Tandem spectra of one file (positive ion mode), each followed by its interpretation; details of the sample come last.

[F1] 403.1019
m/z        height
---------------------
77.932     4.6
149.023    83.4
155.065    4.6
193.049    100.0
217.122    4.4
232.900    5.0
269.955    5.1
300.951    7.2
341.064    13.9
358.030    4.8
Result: Likely formula C20H18O9 ([M+H]+, ion C20H19O9+). Estimated probability 0.97. Elutes at 11.6 min.
Chance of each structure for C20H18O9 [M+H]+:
O=C(O)c1ccc(C(=O)OCCOC(=O)c2ccc(C(=O)OCCO)cc2)cc1, p=25%
O=C(O)c1ccccc1C(=O)OCCOCCOC(=O)c1ccccc1C(=O)O, p=5%
O=C(O)c1ccccc1C(=O)OCCOC(=O)c1ccccc1C(=O)OCCO (in silico), p=3%
other, p=67%
Peak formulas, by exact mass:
149.023 C8H5O3+
193.049 C10H9O4+
341.064 C18H13O7+ loss of C2H6O2

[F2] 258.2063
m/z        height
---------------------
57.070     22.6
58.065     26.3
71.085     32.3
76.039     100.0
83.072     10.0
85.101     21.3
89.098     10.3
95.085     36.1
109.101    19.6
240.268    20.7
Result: [M+H]+ of C14H27NO3. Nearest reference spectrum N-Lauroylglycine, CCCCCCCCCCCC(=O)NCC(=O)O; the fit is partial, so an isomer is as likely. Chain, branch and double-bond positions are not determined. Compound class: Carboxylic acids and derivatives. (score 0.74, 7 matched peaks). Elutes at 17.3 min.
Peak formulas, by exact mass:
57.070 C4H9+
71.085 C5H11+
76.039 C2H6NO2+
85.101 C6H13+
95.085 C7H11+
109.101 C8H13+

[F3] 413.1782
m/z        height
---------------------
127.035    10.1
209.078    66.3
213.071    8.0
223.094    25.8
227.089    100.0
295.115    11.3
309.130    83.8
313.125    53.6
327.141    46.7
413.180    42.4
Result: Likely formula C18H30O9 ([M+Na]+, ion C18H30NaO9+). Estimated probability 0.97. Elutes at 12.1 min.
Peak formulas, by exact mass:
209.078 C9H14NaO4+
223.094 C10H16NaO4+
227.089 C9H16NaO5+
295.115 C13H20NaO6+
309.130 C14H22NaO6+
313.125 C13H22NaO7+
327.141 C14H24NaO7+ loss of C4H6O2
413.180 C18H30NaO9+ precursor

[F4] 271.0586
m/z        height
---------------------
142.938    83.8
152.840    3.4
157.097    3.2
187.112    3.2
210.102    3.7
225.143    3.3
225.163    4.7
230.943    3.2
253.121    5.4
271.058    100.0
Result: No annotation. Elutes at 12.2 min.

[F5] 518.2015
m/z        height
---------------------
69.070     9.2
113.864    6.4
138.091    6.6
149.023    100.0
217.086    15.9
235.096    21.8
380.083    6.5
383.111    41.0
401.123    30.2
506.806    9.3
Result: Likely formula C26H28O10 ([M+NH4]+, ion C26H32NO10+). Class: Benzene and substituted derivatives. Estimated probability 0.91. Elutes at 17.1 min.
Peak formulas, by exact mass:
69.070 C5H9+
149.023 C8H5O3+
217.086 C13H13O3+
235.096 C13H15O4+
383.111 C21H19O7+
401.123 C21H21O8+

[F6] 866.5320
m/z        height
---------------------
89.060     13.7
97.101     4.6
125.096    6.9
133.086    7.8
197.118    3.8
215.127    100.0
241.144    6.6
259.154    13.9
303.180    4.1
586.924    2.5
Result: Likely formula C39H76O19 ([M+NH4]+, ion C39H80NO19+). Estimated probability 0.93. Elutes at 12.0 min.
Chance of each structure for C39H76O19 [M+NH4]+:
O=C(O)CCCCCCCC(=O)OCCOCCOCCOCCOCCOCCOCCOCCOCCOCCOCCOCCOCCOCCOCCO (in silico), p=20%
other, p=80%
Peak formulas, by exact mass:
89.060 C4H9O2+
97.101 C7H13+
125.096 C8H13O+
133.086 C6H13O3+
215.127 C11H19O4+
241.144 C13H21O4+
259.154 C13H23O5+
303.180 C15H27O6+

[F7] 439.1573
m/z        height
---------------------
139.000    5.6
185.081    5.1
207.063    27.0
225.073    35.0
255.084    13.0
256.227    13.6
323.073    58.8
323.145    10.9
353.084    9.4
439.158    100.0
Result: Likely formula C19H28O10 ([M+Na]+, ion C19H28NaO10+). Class: Carboxylic acids and derivatives. Estimated probability 0.98. Elutes at 12.0 min.
Peak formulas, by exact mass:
139.000 C4H4NaO4+
185.081 C9H13O4+
207.063 C9H12NaO4+
225.073 C9H14NaO5+
255.084 C10H16NaO6+
323.073 C13H16NaO8+
323.145 C15H24NaO6+
353.084 C14H18NaO9+ loss of C5H10O
439.158 C19H28NaO10+ precursor

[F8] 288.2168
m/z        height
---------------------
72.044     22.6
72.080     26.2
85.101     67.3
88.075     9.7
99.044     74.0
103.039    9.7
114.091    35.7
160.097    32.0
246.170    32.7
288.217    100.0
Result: Ion formula C15H30NO4+; adduct and structure open. Estimated probability 0.97. Elutes at 12.2 min.
Peak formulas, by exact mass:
72.044 C3H6NO+
72.080 C4H10N+
85.101 C6H13+
88.075 C4H10NO+
99.044 C5H7O2+
103.039 C4H7O3+
114.091 C6H12NO+
160.097 C7H14NO3+
246.170 C12H24NO4+ loss of C3H6
288.217 C15H30NO4+ precursor

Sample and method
Source given for the study: environmental samples
Mass spectrometer: Q Exactive
Preparation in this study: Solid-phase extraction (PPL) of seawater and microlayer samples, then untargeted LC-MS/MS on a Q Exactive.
This injection: material: sea surface microlayer; extract: solid-phase extraction (PPL); setting: seaspray mesocosm
Study: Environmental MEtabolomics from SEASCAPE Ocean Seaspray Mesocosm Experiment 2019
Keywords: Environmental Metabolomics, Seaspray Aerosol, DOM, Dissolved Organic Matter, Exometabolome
